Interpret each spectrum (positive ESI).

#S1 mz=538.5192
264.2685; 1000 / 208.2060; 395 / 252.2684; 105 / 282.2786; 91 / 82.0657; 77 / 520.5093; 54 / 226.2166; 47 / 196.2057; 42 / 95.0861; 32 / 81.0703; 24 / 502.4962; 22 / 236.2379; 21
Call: Lipid: Cer 34:1;O2 (C34H67NO3, [M+H]+). Only the total of carbons and double bonds is known. RT 694 s.
Annotated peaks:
- 520.5093: C34H66NO2+ (loss of H2O)
- 282.2786: C18H36NO+
- 264.2685: C18H34N+
- 252.2684: C17H34N+
- 226.2166: C14H28NO+
- 208.2060: C14H26N+
- 196.2057: C13H26N+
- 82.0657: C5H8N+

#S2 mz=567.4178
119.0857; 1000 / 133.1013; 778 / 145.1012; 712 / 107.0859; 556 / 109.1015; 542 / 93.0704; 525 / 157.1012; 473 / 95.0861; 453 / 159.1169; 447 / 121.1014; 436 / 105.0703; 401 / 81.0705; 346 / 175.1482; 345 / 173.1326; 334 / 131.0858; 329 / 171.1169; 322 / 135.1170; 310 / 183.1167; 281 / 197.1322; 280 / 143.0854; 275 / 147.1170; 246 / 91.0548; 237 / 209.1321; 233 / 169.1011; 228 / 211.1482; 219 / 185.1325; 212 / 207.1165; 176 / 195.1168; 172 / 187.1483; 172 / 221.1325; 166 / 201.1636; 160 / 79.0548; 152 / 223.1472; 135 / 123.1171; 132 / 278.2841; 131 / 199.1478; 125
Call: Composition C40H55O2+; not identified further. Class: Prenol lipids. RT 699 s.
Annotated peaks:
- 221.1325: C17H17+
- 211.1482: C16H19+
- 209.1321: C16H17+
- 207.1165: C16H15+
- 201.1636: C15H21+
- 199.1478: C15H19+
- 197.1322: C15H17+
- 195.1168: C15H15+
- 187.1483: C14H19+
- 185.1325: C14H17+
- 183.1167: C14H15+
- 175.1482: C13H19+
- 173.1326: C13H17+
- 171.1169: C13H15+
- 169.1011: C13H13+
- 159.1169: C12H15+
- 157.1012: C12H13+
- 147.1170: C11H15+
- 145.1012: C11H13+
- 143.0854: C11H11+
- 135.1170: C10H15+
- 133.1013: C10H13+
- 131.0858: C10H11+
- 123.1171: C9H15+
- 121.1014: C9H13+
- 119.0857: C9H11+
- 109.1015: C8H13+
- 107.0859: C8H11+
- 105.0703: C8H9+
- 95.0861: C7H11+
- 93.0704: C7H9+
- 91.0548: C7H7+
- 81.0705: C6H9+
- 79.0548: C6H7+

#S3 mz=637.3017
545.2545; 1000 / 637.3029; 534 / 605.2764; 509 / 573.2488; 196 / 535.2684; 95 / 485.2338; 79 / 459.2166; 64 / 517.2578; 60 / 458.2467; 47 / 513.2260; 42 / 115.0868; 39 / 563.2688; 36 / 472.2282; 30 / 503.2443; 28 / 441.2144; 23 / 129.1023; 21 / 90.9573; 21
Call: C37H41N4O6+; most likely C37H40N4O6 as [M+H]+. No structure assigned. Class: Tetrapyrroles and derivatives. RT 701 s.
Annotated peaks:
- 637.3029: C37H41N4O6+ precursor
- 605.2764: C36H37N4O5+ (loss of CH4O)
- 573.2488: C35H33N4O4+ (loss of C2H8O2)
- 545.2545: C34H33N4O3+ (loss of C3H8O3)
- 459.2166: C29H31O5+ (loss of C8H10N4O)
Ranked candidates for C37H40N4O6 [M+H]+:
- C=Cc1c(C)c2cc3nc(c(CC(=O)OC)c4nc(cc5[nH]c(cc1[nH]2)c(C)c5CC)C(C)=C4C(=O)OC)C(=CCC(=O)OC)C3C (0.26)
- C=Cc1c(C)c2cc3nc(c(CCC(=O)OC)c4nc(cc5[nH]c(cc1[nH]2)c(C)c5CC)C(C)=C4C(=O)OC)C(CCC(=O)O)=C3C (0.03)
- none of these (0.71)

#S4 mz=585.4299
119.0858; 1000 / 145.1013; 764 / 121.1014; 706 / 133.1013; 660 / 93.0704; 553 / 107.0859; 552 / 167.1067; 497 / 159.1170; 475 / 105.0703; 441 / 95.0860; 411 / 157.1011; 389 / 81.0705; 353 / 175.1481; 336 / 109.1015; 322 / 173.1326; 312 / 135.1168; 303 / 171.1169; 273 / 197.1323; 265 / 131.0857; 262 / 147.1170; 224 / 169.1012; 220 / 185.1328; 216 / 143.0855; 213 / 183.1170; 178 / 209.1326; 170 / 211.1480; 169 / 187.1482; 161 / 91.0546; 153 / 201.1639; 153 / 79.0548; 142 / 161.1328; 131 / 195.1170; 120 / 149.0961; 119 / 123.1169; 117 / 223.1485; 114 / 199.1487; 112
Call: [M+H]+ of C40H56O3. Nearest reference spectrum Antheraxanthin, C1C(C)=C(C=CC(C)=CC=CC(C)=CC=CC=C(C)C=CC=C(C)C=CC23OC2(C)CC(O)CC3(C)C)C(C)(C)CC1O; the fit is partial, so an isomer is as likely. (Lipids and lipid-like molecules / Prenol lipids). RT 710 s.
Annotated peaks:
- 223.1485: C17H19+
- 211.1480: C16H19+
- 209.1326: C16H17+
- 201.1639: C15H21+
- 199.1487: C15H19+
- 197.1323: C15H17+
- 195.1170: C15H15+
- 187.1482: C14H19+
- 185.1328: C14H17+
- 183.1170: C14H15+
- 175.1481: C13H19+
- 173.1326: C13H17+
- 171.1169: C13H15+
- 169.1012: C13H13+
- 161.1328: C12H17+
- 159.1170: C12H15+
- 157.1011: C12H13+
- 147.1170: C11H15+
- 145.1013: C11H13+
- 143.0855: C11H11+
- 135.1168: C10H15+
- 133.1013: C10H13+
- 131.0857: C10H11+
- 121.1014: C9H13+
- 119.0858: C9H11+
- 109.1015: C8H13+
- 107.0859: C8H11+
- 105.0703: C8H9+
- 95.0860: C7H11+
- 93.0704: C7H9+

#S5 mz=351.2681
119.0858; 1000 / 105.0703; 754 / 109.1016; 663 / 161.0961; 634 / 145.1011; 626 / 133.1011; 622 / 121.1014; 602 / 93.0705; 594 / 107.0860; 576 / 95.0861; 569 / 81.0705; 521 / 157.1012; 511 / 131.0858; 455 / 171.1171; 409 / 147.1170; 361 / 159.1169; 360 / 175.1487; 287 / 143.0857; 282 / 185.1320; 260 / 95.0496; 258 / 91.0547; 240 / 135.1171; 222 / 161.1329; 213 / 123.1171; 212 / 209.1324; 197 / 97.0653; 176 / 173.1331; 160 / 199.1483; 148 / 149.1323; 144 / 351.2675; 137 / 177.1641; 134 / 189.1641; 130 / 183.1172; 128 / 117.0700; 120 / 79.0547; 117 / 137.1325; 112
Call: Composition C25H35O+; not identified further. Class: Prenol lipids. RT 710 s.
Annotated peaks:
- 351.2675: C25H35O+ precursor
- 209.1324: C16H17+ (loss of C9H18O)
- 199.1483: C15H19+ (loss of C10H16O)
- 189.1641: C14H21+ (loss of C11H14O)
- 185.1320: C14H17+ (loss of C11H18O)
- 183.1172: C14H15+ (loss of C11H20O)
- 177.1641: C13H21+ (loss of C12H14O)
- 175.1487: C13H19+ (loss of C12H16O)
- 173.1331: C13H17+ (loss of C12H18O)
- 171.1171: C13H15+ (loss of C12H20O)
- 161.1329: C12H17+ (loss of C13H18O)
- 161.0961: C11H13O+ (loss of C14H22)
- 159.1169: C12H15+ (loss of C13H20O)
- 157.1012: C12H13+ (loss of C13H22O)
- 149.1323: C11H17+
- 147.1170: C11H15+
- 145.1011: C11H13+
- 143.0857: C11H11+
- 137.1325: C10H17+
- 135.1171: C10H15+
- 133.1011: C10H13+
- 131.0858: C10H11+
- 123.1171: C9H15+
- 121.1014: C9H13+
- 119.0858: C9H11+
- 117.0700: C9H9+
- 109.1016: C8H13+
- 107.0860: C8H11+
- 105.0703: C8H9+
- 97.0653: C6H9O+
- 95.0861: C7H11+
- 95.0496: C6H7O+
- 93.0705: C7H9+
- 91.0547: C7H7+
- 81.0705: C6H9+
- 79.0547: C6H7+

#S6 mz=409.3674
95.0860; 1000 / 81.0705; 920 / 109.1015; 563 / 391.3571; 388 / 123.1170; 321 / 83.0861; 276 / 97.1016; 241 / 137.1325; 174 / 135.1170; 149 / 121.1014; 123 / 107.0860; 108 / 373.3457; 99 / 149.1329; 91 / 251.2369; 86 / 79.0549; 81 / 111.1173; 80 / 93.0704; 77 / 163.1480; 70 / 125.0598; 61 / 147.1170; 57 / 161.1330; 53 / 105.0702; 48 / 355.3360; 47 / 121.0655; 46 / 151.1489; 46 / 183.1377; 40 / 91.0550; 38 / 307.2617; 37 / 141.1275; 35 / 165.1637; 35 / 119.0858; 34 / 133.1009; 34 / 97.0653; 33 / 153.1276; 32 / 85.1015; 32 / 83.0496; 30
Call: Composition C26H49O3+; not identified further. RT 713 s.
Annotated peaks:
- 391.3571: C26H47O2+ (loss of H2O)
- 355.3360: C26H43+ (loss of 3 H2O)
- 251.2369: C17H31O+ (loss of C9H18O2)
- 163.1480: C12H19+
- 161.1330: C12H17+
- 151.1489: C11H19+
- 149.1329: C11H17+
- 147.1170: C11H15+
- 137.1325: C10H17+
- 135.1170: C10H15+
- 125.0598: C7H9O2+
- 123.1170: C9H15+
- 121.1014: C9H13+
- 121.0655: C8H9O+
- 111.1173: C8H15+
- 109.1015: C8H13+
- 107.0860: C8H11+
- 105.0702: C8H9+
- 97.1016: C7H13+
- 95.0860: C7H11+
- 93.0704: C7H9+
- 83.0861: C6H11+
- 81.0705: C6H9+
- 79.0549: C6H7+

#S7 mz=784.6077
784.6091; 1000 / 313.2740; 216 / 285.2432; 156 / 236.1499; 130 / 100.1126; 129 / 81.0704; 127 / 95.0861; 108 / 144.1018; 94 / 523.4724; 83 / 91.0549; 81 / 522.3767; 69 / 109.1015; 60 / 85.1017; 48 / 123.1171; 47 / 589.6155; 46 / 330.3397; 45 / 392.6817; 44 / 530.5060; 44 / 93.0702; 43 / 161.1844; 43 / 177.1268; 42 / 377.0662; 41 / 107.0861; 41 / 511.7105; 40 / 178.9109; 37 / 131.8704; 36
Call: DGTS or DGTA betaine lipid; DGTS 38:6; C48H81NO7; [M+H]+. RT 716 s.
Annotated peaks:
- 784.6091: C48H82NO7+ precursor
- 530.5060: C36H66O2+•
- 523.4724: C33H63O4+
- 313.2740: C19H37O3+
- 285.2432: C17H33O3+
- 236.1499: C10H22NO5+
- 177.1268: C12H17O+
- 144.1018: C7H14NO2+
- 123.1171: C9H15+
- 109.1015: C8H13+
- 107.0861: C8H11+
- 100.1126: C6H14N+
- 95.0861: C7H11+
- 93.0702: C7H9+
- 91.0549: C7H7+
- 85.1017: C6H13+
- 81.0704: C6H9+

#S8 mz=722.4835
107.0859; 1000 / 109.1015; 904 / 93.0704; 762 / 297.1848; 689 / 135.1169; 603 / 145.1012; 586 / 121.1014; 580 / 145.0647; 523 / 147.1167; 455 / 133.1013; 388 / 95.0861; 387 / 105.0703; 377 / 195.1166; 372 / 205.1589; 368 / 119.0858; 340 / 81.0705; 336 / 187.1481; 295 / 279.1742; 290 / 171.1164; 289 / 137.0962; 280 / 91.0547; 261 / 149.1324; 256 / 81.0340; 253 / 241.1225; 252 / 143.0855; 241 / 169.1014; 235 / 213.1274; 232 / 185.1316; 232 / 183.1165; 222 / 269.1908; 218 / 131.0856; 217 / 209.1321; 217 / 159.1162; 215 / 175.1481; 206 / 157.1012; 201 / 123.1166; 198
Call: C40H68NO10+; most likely C40H64O10 as [M+NH4]+. No structure assigned. RT 719 s.
Annotated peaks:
- 297.1848: C20H25O2+
- 279.1742: C20H23O+
- 269.1908: C19H25O+
- 241.1225: C16H17O2+
- 213.1274: C15H17O+
- 209.1321: C16H17+
- 205.1589: C14H21O+
- 195.1166: C15H15+
- 187.1481: C14H19+
- 183.1165: C14H15+
- 175.1481: C13H19+
- 171.1164: C13H15+
- 169.1014: C13H13+
- 159.1162: C12H15+
- 157.1012: C12H13+
- 149.1324: C11H17+
- 147.1167: C11H15+
- 145.1012: C11H13+
- 145.0647: C10H9O+
- 143.0855: C11H11+
- 137.0962: C9H13O+
- 135.1169: C10H15+
- 133.1013: C10H13+
- 131.0856: C10H11+
- 123.1166: C9H15+
- 121.1014: C9H13+
- 119.0858: C9H11+
- 109.1015: C8H13+
- 107.0859: C8H11+
- 105.0703: C8H9+
- 95.0861: C7H11+
- 93.0704: C7H9+
- 91.0547: C7H7+
- 81.0705: C6H9+
- 81.0340: C5H5O+

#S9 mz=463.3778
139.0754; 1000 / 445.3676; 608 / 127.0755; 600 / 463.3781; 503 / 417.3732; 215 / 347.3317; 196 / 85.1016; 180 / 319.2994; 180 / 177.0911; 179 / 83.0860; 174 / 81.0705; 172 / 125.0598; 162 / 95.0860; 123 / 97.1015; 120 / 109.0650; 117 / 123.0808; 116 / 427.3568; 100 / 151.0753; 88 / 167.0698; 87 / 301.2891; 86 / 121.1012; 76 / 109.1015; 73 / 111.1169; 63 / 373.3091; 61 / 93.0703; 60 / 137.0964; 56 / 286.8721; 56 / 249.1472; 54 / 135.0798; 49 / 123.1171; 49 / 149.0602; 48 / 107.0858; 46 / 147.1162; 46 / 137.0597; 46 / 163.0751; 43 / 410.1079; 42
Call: Composition C29H51O4+; not identified further. RT 720 s.
Annotated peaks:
- 463.3781: C29H51O4+ precursor
- 445.3676: C29H49O3+ (loss of H2O)
- 427.3568: C29H47O2+ (loss of 2 H2O)
- 417.3732: C28H49O2+ (loss of CH2O2)
- 347.3317: C24H43O+ (loss of C5H8O3)
- 319.2994: C22H39O+ (loss of C7H12O3)
- 301.2891: C22H37+ (loss of C7H14O4)
- 177.0911: C11H13O2+
- 167.0698: C9H11O3+
- 163.0751: C10H11O2+
- 151.0753: C9H11O2+
- 149.0602: C9H9O2+
- 147.1162: C11H15+
- 139.0754: C8H11O2+
- 137.0964: C9H13O+
- 137.0597: C8H9O2+
- 135.0798: C9H11O+
- 127.0755: C7H11O2+
- 125.0598: C7H9O2+
- 123.1171: C9H15+
- 123.0808: C8H11O+
- 121.1012: C9H13+
- 111.1169: C8H15+
- 109.1015: C8H13+
- 109.0650: C7H9O+
- 107.0858: C8H11+
- 97.1015: C7H13+
- 95.0860: C7H11+
- 93.0703: C7H9+
- 85.1016: C6H13+
- 83.0860: C6H11+
- 81.0705: C6H9+

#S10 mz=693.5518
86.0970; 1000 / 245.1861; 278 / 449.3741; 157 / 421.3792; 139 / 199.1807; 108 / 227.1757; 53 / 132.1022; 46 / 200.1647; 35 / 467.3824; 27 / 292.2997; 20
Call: C39H73N4O6+; most likely C39H72N4O6 as [M+H]+. No structure assigned. Class: Peptidomimetics. RT 725 s.
Annotated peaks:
- 449.3741: C27H49N2O3+
- 421.3792: C26H49N2O2+
- 245.1861: C12H25N2O3+
- 227.1757: C12H23N2O2+
- 199.1807: C11H23N2O+
- 132.1022: C6H14NO2+
- 86.0970: C5H12N+

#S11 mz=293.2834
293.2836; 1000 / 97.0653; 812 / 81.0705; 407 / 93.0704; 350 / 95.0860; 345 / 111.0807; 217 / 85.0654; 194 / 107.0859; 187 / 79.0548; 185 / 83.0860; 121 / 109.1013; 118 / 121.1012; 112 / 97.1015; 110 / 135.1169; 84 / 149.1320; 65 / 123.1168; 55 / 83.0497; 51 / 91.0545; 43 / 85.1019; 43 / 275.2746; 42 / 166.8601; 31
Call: C20H37O+; most likely C20H36O as [M+H]+. No structure assigned. RT 729 s.
Annotated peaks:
- 293.2836: C20H37O+ precursor
- 275.2746: C20H35+ (loss of H2O)
- 149.1320: C11H17+ (loss of C9H20O)
- 135.1169: C10H15+ (loss of C10H22O)
- 123.1168: C9H15+ (loss of C11H22O)
- 121.1012: C9H13+ (loss of C11H24O)
- 111.0807: C7H11O+ (loss of C13H26)
- 109.1013: C8H13+ (loss of C12H24O)
- 107.0859: C8H11+ (loss of C12H26O)
- 97.1015: C7H13+ (loss of C13H24O)
- 97.0653: C6H9O+ (loss of C14H28)
- 95.0860: C7H11+ (loss of C13H26O)
- 93.0704: C7H9+
- 91.0545: C7H7+
- 85.1019: C6H13+
- 85.0654: C5H9O+
- 83.0860: C6H11+
- 83.0497: C5H7O+
- 81.0705: C6H9+
- 79.0548: C6H7+

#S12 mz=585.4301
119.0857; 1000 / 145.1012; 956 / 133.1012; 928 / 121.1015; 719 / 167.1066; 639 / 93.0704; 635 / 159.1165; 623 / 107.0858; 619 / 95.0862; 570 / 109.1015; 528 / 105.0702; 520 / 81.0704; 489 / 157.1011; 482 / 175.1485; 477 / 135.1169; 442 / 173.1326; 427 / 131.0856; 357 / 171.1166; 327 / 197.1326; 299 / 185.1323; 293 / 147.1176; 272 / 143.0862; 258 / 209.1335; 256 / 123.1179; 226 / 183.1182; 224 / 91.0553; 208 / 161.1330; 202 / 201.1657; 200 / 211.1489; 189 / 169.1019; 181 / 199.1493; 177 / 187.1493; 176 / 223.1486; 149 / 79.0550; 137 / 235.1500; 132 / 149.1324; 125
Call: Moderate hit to Antheraxanthin, CC(C=CC=C(C)C=CC1=C(C)CC(O)CC1(C)C)=CC=CC=C(C)C=CC=C(C)C=CC12OC1(C)CC(O)CC2(C)C; C40H56O3 as [M+H]+. The formula is firmer than the structure. Class: Lipids and lipid-like molecules > Prenol lipids. RT 730 s.
Annotated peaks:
- 223.1486: C17H19+
- 211.1489: C16H19+
- 209.1335: C16H17+
- 199.1493: C15H19+
- 197.1326: C15H17+
- 187.1493: C14H19+
- 185.1323: C14H17+
- 175.1485: C13H19+
- 173.1326: C13H17+
- 171.1166: C13H15+
- 169.1019: C13H13+
- 161.1330: C12H17+
- 159.1165: C12H15+
- 157.1011: C12H13+
- 147.1176: C11H15+
- 145.1012: C11H13+
- 143.0862: C11H11+
- 135.1169: C10H15+
- 133.1012: C10H13+
- 131.0856: C10H11+
- 121.1015: C9H13+
- 119.0857: C9H11+
- 109.1015: C8H13+
- 107.0858: C8H11+
- 105.0702: C8H9+
- 95.0862: C7H11+
- 93.0704: C7H9+

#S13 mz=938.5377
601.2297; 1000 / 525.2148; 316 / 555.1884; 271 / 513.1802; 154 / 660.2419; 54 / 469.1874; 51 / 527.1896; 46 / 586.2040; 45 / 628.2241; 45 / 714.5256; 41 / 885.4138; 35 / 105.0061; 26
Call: Unknown. RT 738 s.

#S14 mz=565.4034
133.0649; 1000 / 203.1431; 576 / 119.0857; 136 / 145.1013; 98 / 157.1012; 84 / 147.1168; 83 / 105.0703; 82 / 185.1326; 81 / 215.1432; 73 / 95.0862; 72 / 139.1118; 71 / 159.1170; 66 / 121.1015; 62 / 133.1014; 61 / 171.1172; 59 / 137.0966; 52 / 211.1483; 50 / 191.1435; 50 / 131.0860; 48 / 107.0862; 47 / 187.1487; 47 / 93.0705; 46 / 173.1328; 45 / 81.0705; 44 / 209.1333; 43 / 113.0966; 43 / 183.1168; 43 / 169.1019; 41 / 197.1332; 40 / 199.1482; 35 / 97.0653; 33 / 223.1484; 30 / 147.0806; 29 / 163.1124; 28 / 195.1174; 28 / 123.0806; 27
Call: Canthaxanthin (Euglenanone), C40H52O2, [M+H]+, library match (level 2). SMILES CC(C=CC=C(C)C=CC1=C(C)C(=O)CCC1(C)C)=CC=CC=C(C)C=CC=C(C)C=CC1=C(C)C(=O)CCC1(C)C. Belongs to Lipids and lipid-like molecules > Prenol lipids. RT 740 s.
Annotated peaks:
- 223.1484: C17H19+
- 215.1432: C15H19O+
- 211.1483: C16H19+
- 209.1333: C16H17+
- 203.1431: C14H19O+ (piece *C=C(C)C=CC1=C(C)C(=O)CCC1(C)C)
- 199.1482: C15H19+
- 197.1332: C15H17+
- 195.1174: C15H15+
- 191.1435: C13H19O+
- 187.1487: C14H19+
- 185.1326: C14H17+
- 183.1168: C14H15+
- 173.1328: C13H17+
- 171.1172: C13H15+
- 169.1019: C13H13+
- 163.1124: C11H15O+ (piece *C=CC1=C(C)C(=O)CCC1(C)C)
- 159.1170: C12H15+
- 157.1012: C12H13+
- 147.1168: C11H15+
- 147.0806: C10H11O+
- 145.1013: C11H13+
- 139.1118: C9H15O+ (piece *C1=C(C)C(=O)CCC1(C)C)
- 137.0966: C9H13O+ (piece *C1=C(C)C(=O)CCC1(C)C)
- 133.1014: C10H13+
- 133.0649: C9H9O+
- 131.0860: C10H11+
- 123.0806: C8H11O+
- 121.1015: C9H13+
- 119.0857: C9H11+
- 113.0966: C7H13O+
- 107.0862: C8H11+
- 105.0703: C8H9+
- 97.0653: C6H9O+
- 95.0862: C7H11+
- 93.0705: C7H9+
- 81.0705: C6H9+

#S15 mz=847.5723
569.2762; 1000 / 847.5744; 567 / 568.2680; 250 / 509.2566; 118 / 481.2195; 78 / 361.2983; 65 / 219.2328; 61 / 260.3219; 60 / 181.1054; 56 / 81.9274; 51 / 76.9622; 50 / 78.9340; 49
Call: Not annotated. RT 746 s.

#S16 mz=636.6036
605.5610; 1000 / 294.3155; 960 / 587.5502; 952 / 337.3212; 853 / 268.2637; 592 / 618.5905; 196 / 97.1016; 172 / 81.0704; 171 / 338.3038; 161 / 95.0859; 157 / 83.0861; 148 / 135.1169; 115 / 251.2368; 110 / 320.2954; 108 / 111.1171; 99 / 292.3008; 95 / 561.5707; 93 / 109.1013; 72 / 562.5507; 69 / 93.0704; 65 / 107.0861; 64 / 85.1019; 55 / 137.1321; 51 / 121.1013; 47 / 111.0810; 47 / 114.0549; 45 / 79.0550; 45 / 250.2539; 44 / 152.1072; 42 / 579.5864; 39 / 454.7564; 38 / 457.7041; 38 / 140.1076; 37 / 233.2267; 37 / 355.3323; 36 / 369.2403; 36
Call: Level 4: C39H77N3O3 | [M+H]+. RT 747 s.
Annotated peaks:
- 605.5610: C38H73N2O3+ (loss of CH5N)
- 587.5502: C38H71N2O2+ (loss of CH7NO)
- 561.5707: C37H73N2O+ (loss of C2H5NO2)
- 337.3212: C21H41N2O+
- 320.2954: C21H38NO+
- 294.3155: C20H40N+
- 292.3008: C20H38N+
- 268.2637: C17H34NO+
- 251.2368: C17H31O+
- 250.2539: C17H32N+
- 152.1072: C9H14NO+
- 137.1321: C10H17+
- 135.1169: C10H15+
- 121.1013: C9H13+
- 114.0549: C5H8NO2+
- 111.1171: C8H15+
- 111.0810: C7H11O+
- 109.1013: C8H13+
- 107.0861: C8H11+
- 97.1016: C7H13+
- 95.0859: C7H11+
- 93.0704: C7H9+
- 85.1019: C6H13+
- 83.0861: C6H11+
- 81.0704: C6H9+
- 79.0550: C6H7+

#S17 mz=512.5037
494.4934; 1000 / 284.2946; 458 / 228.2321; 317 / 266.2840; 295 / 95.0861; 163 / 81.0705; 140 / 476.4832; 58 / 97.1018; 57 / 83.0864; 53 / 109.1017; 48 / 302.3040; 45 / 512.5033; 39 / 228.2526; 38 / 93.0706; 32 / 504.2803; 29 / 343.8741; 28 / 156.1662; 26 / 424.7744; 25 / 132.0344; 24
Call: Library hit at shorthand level: Cer 32:0;O2 | C32H65NO3 | [M+H]+. Sum composition; the individual chains are not resolved. Compound class: ceramide. RT 764 s.
Annotated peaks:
- 512.5033: C32H66NO3+ precursor
- 494.4934: C32H64NO2+ (loss of H2O)
- 476.4832: C32H62NO+ (loss of 2 H2O)
- 284.2946: C18H38NO+
- 266.2840: C18H36N+
- 228.2321: C14H30NO+
- 109.1017: C8H13+
- 97.1018: C7H13+
- 95.0861: C7H11+

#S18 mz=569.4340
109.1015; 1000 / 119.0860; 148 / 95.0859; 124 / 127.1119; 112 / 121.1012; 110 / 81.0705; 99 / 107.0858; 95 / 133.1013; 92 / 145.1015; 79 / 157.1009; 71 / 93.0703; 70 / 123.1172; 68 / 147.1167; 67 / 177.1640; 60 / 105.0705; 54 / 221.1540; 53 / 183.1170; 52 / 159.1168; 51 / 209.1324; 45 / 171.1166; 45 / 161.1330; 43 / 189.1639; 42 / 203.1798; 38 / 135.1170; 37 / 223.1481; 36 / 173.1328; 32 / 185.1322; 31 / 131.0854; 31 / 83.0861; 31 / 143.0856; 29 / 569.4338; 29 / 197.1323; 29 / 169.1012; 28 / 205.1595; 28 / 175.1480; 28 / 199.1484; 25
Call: Composition C40H57O2+; not identified further. Class: Prenol lipids. RT 779 s.
Annotated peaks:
- 569.4338: C40H57O2+ precursor
- 221.1540: C14H21O2+
- 209.1324: C16H17+
- 189.1639: C14H21+
- 183.1170: C14H15+
- 177.1640: C13H21+
- 171.1166: C13H15+
- 161.1330: C12H17+
- 159.1168: C12H15+
- 157.1009: C12H13+
- 147.1167: C11H15+
- 145.1015: C11H13+
- 133.1013: C10H13+
- 127.1119: C8H15O+
- 123.1172: C9H15+
- 121.1012: C9H13+
- 119.0860: C9H11+
- 109.1015: C8H13+
- 107.0858: C8H11+
- 105.0705: C8H9+
- 95.0859: C7H11+
- 93.0703: C7H9+
- 81.0705: C6H9+

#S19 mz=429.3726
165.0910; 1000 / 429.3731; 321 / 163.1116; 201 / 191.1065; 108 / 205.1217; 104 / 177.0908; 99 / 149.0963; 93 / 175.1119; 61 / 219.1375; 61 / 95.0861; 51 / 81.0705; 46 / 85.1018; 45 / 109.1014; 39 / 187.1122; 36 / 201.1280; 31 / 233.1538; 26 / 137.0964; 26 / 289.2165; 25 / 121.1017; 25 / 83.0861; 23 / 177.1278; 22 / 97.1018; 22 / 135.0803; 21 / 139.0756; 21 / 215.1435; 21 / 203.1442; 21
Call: Composition C29H49O2+; not identified further. Class: Prenol lipids. RT 782 s.
Annotated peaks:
- 429.3731: C29H49O2+ precursor
- 219.1375: C14H19O2+
- 205.1217: C13H17O2+
- 191.1065: C12H15O2+
- 177.0908: C11H13O2+
- 175.1119: C12H15O+
- 165.0910: C10H13O2+
- 163.1116: C11H15O+
- 149.0963: C10H13O+
- 95.0861: C7H11+
- 85.1018: C6H13+
- 81.0705: C6H9+

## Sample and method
Source given for the study: environmental samples
Instrument: Q Exactive
Preparation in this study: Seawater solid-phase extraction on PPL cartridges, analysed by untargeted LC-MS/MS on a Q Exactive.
Extract: PPL solid-phase extraction
Material: coastal sea water DOM
Dataset: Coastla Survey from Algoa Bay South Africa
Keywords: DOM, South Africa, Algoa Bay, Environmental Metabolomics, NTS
